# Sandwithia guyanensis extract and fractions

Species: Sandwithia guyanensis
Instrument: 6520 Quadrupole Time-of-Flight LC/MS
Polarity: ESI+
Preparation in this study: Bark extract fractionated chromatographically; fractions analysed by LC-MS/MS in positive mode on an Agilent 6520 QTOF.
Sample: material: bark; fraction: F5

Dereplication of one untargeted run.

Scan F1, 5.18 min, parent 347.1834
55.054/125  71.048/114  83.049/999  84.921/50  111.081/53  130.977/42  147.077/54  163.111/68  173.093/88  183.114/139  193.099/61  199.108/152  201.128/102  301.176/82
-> The ion is C20H27O5+.
Peaks: 201.128 = C14H17O+ (loss of C6H10O4); 163.111 = C11H15O+ (loss of C9H12O4); 111.081 = C7H11O+; 83.049 = C5H7O+; 55.054 = C4H7+

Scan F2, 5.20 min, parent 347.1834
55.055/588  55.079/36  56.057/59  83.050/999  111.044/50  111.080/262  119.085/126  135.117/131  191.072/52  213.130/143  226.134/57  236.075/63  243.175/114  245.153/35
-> The ion is C20H27O5+.
Peaks: 243.175 = C17H23O+ (loss of C3H4O4); 135.117 = C10H15+; 119.085 = C9H11+; 111.080 = C7H11O+; 111.044 = C6H7O2+; 83.050 = C5H7O+

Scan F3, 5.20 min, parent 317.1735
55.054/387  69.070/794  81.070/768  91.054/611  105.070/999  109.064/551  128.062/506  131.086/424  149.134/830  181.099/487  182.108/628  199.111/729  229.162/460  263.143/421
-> The ion is C19H25O4+.
Peaks: 263.143 = C19H19O+ (loss of 3 H2O); 199.111 = C14H15O+ (loss of C5H10O3); 131.086 = C10H11+ (loss of C9H14O4); 128.062 = C10H8+•; 109.064 = C7H9O+; 105.070 = C8H9+; 91.054 = C7H7+; 81.070 = C6H9+; 69.070 = C5H9+; 55.054 = C4H7+

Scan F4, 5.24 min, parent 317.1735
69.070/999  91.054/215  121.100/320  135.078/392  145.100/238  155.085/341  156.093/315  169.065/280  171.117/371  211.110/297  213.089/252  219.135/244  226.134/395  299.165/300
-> The ion is C19H25O4+.
Chance of each structure for C19H24O4 [M+H]+: Nagilactone f, CC(C)C1OC(=O)C=C2C1=CC1OC(=O)C3(C)CCCC2(C)C13, p=13%; Antrocinnamomin D, CC(C)=CCOc1ccc(C2=C(CC(C)C)C(O)OC2=O)cc1, p=6%; none of these, p=81%
Peaks: 299.165 = C19H23O3+ (loss of H2O); 226.134 = C16H18O+•; 171.117 = C13H15+ (loss of C6H10O4); 169.065 = C12H9O+ (loss of C7H16O3); 156.093 = C12H12+•; 155.085 = C12H11+ (loss of C7H14O4); 91.054 = C7H7+; 69.070 = C5H9+

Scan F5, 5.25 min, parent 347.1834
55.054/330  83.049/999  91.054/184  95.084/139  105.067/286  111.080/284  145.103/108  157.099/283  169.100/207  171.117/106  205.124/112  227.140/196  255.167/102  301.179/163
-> The ion is C20H27O5+.
Chance of each structure for C20H28O6 [M+H-H2O]+: CC(C)=CC(=O)OC1C2C(CC(C)C3C(O)CC(=O)C13C)OC(=O)C2C, p=8%; C=C1C(=O)OC2CC(COC(=O)C(C)=CC)CCC=C(CO)CC(O)C12, p=6%; none of these, p=86%
Peaks: 301.179 = C19H25O3+ (loss of CH2O2); 171.117 = C13H15+ (loss of C7H12O5); 111.080 = C7H11O+; 91.054 = C7H7+; 83.049 = C5H7O+; 55.054 = C4H7+

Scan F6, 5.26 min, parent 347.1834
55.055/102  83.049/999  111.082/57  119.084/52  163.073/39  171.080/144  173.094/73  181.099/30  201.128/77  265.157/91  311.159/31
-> The ion is C20H27O5+.
Peaks: 201.128 = C14H17O+ (loss of C6H10O4); 171.080 = C12H11O+ (loss of C8H16O4); 83.049 = C5H7O+; 55.055 = C4H7+

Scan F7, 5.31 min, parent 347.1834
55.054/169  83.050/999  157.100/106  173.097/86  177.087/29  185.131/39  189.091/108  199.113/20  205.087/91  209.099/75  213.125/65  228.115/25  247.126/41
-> The ion is C20H27O5+.
Peaks: 189.091 = C12H13O2+ (loss of C8H14O3); 173.097 = C12H13O+ (loss of C8H14O4); 83.050 = C5H7O+; 55.054 = C4H7+

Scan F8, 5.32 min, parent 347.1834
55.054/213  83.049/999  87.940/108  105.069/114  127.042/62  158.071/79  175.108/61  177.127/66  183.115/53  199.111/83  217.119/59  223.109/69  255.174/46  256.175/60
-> The ion is C20H27O5+.
Peaks: 255.174 = C18H23O+ (loss of C2H4O4); 199.111 = C14H15O+ (loss of C6H12O4); 177.127 = C12H17O+ (loss of C8H10O4); 105.069 = C8H9+; 83.049 = C5H7O+; 55.054 = C4H7+

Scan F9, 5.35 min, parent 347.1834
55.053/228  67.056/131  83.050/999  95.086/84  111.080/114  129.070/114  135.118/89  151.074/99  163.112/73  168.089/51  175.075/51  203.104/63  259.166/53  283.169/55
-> The ion is C20H27O5+.
Peaks: 283.169 = C19H23O2+ (loss of CH2O2 + H2O); 175.075 = C11H11O2+ (loss of C9H16O3); 163.112 = C11H15O+ (loss of C9H12O4); 129.070 = C10H9+; 111.080 = C7H11O+; 95.086 = C7H11+; 83.050 = C5H7O+

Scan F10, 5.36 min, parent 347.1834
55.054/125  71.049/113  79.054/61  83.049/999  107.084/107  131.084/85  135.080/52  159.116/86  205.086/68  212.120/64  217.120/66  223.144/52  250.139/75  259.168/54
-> The ion is C20H27O5+. Likely class: Prenol lipids.
Peaks: 205.086 = C12H13O3+ (loss of C8H14O2); 159.116 = C12H15+ (loss of C8H12O5); 135.080 = C9H11O+; 83.049 = C5H7O+; 79.054 = C6H7+; 71.049 = C4H7O+; 55.054 = C4H7+

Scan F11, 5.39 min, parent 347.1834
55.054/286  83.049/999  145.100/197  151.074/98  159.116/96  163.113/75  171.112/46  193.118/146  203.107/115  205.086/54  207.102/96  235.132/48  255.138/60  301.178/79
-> The ion is C20H27O5+.
Chance of each structure for C20H28O6 [M+H-H2O]+: CC(C)=CC(=O)OC1C2C(CC(C)C3C(O)CC(=O)C13C)OC(=O)C2C, p=11%; none of these, p=89%
Peaks: 255.138 = C17H19O2+ (loss of C3H8O3); 235.132 = C14H19O3+ (loss of C6H8O2); 207.102 = C12H15O3+ (loss of C8H12O2); 205.086 = C12H13O3+ (loss of C8H14O2); 203.107 = C13H15O2+ (loss of C7H12O3); 83.049 = C5H7O+; 55.054 = C4H7+

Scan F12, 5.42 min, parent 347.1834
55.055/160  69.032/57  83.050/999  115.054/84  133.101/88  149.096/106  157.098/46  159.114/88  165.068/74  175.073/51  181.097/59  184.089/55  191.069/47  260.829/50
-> The ion is C20H27O5+.
Peaks: 191.069 = C11H11O3+ (loss of C9H16O2); 149.096 = C10H13O+ (loss of C10H14O4); 133.101 = C10H13+; 115.054 = C9H7+; 83.050 = C5H7O+; 55.055 = C4H7+

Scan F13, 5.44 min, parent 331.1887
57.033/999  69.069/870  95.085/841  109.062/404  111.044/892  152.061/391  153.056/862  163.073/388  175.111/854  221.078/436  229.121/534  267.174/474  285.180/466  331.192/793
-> The ion is C20H27O4+.
Peaks: 331.192 = precursor; 267.174 = C19H23O+ (loss of CH2O2 + H2O); 153.056 = C8H9O3+ (loss of C12H18O); 152.061 = C12H8+•; 111.044 = C6H7O2+; 95.085 = C7H11+; 69.069 = C5H9+; 57.033 = C3H5O+

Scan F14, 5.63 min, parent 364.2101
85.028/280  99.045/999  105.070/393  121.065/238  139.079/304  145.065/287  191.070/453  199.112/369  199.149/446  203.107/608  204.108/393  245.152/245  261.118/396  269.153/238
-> The ion is C20H30NO5+.
Peaks: 269.153 = C18H21O2+ (loss of C2H9NO3); 203.107 = C13H15O2+ (loss of C7H15NO3); 199.149 = C15H19+ (loss of C5H11NO5); 199.112 = C14H15O+ (loss of C6H15NO4); 191.070 = C11H11O3+ (loss of C9H19NO2); 145.065 = C10H9O+; 121.065 = C8H9O+; 105.070 = C8H9+; 99.045 = C5H7O2+; 85.028 = C4H5O2+

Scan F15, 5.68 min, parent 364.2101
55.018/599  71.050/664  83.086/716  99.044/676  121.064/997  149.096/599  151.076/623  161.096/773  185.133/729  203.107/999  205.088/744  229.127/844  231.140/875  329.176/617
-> The ion is C20H30NO5+.
Peaks: 329.176 = C20H25O4+ (loss of H2O + NH3); 203.107 = C13H15O2+ (loss of C7H15NO3); 185.133 = C14H17+ (loss of C6H13NO5); 161.096 = C11H13O+; 151.076 = C9H11O2+; 149.096 = C10H13O+; 99.044 = C5H7O2+; 83.086 = C6H11+; 55.018 = C3H3O+

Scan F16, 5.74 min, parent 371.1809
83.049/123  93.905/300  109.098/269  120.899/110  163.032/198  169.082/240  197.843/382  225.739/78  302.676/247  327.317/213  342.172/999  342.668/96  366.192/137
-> Unknown.

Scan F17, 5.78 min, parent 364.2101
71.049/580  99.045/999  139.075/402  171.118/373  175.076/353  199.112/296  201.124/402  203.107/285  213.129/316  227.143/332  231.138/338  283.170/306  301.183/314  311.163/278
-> Likely formula C20H26O5 ([M+NH4]+, ion C20H30NO5+).
Peaks: 283.170 = C19H23O2+ (loss of CH7NO3); 231.138 = C15H19O2+ (loss of C5H11NO3); 227.143 = C16H19O+ (loss of C4H11NO4); 203.107 = C13H15O2+ (loss of C7H15NO3); 199.112 = C14H15O+ (loss of C6H15NO4); 175.076 = C11H11O2+ (loss of C9H19NO3); 139.075 = C8H11O2+; 99.045 = C5H7O2+; 71.049 = C4H7O+

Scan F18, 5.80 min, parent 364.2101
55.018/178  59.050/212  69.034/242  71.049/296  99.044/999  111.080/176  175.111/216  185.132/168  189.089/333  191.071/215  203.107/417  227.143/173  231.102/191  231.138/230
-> Likely formula C20H26O5 ([M+NH4]+, ion C20H30NO5+).
Peaks: 231.138 = C15H19O2+ (loss of C5H11NO3); 231.102 = C14H15O3+ (loss of C6H15NO2); 227.143 = C16H19O+ (loss of C4H11NO4); 203.107 = C13H15O2+ (loss of C7H15NO3); 191.071 = C11H11O3+ (loss of C9H19NO2); 185.132 = C14H17+ (loss of C6H13NO5); 175.111 = C12H15O+ (loss of C8H15NO4); 111.080 = C7H11O+; 99.044 = C5H7O2+; 71.049 = C4H7O+; 69.034 = C4H5O+; 59.050 = C3H7O+; 55.018 = C3H3O+

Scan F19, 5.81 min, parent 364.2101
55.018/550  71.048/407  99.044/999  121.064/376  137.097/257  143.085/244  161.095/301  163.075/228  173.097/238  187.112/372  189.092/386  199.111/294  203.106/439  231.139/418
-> Likely formula C20H26O5 ([M+NH4]+, ion C20H30NO5+).
Peaks: 231.139 = C15H19O2+ (loss of C5H11NO3); 203.106 = C13H15O2+ (loss of C7H15NO3); 199.111 = C14H15O+ (loss of C6H15NO4); 189.092 = C12H13O2+ (loss of C8H17NO3); 187.112 = C13H15O+ (loss of C7H15NO4); 173.097 = C12H13O+ (loss of C8H17NO4); 163.075 = C10H11O2+; 161.095 = C11H13O+; 143.085 = C11H11+; 137.097 = C9H13O+; 121.064 = C8H9O+; 99.044 = C5H7O2+; 71.048 = C4H7O+; 55.018 = C3H3O+

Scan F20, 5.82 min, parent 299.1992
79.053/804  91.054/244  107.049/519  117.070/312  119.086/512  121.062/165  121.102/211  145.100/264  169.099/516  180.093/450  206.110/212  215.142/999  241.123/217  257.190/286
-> The ion is C20H27O2+.
Chance of each structure: Norethindrone, C#CC1(O)CCC2C3CCC4=CC(=O)CCC4C3CCC21C as [M+H]+, p=10%; 15-deoxy-PGJ2, CCCCCC=CC=C1C(=O)C=CC1CC=CCCCC(=O)O as [M+H-H2O]+, p=4%; none of these, p=86%
Peaks: 257.190 = C18H25O+ (loss of C2H2O); 241.123 = C16H17O2+ (loss of C4H10); 215.142 = C15H19O+ (loss of C5H8O); 180.093 = C14H12+•; 119.086 = C9H11+ (loss of C11H16O2); 117.070 = C9H9+ (loss of C11H18O2); 107.049 = C7H7O+ (loss of C13H20O); 91.054 = C7H7+
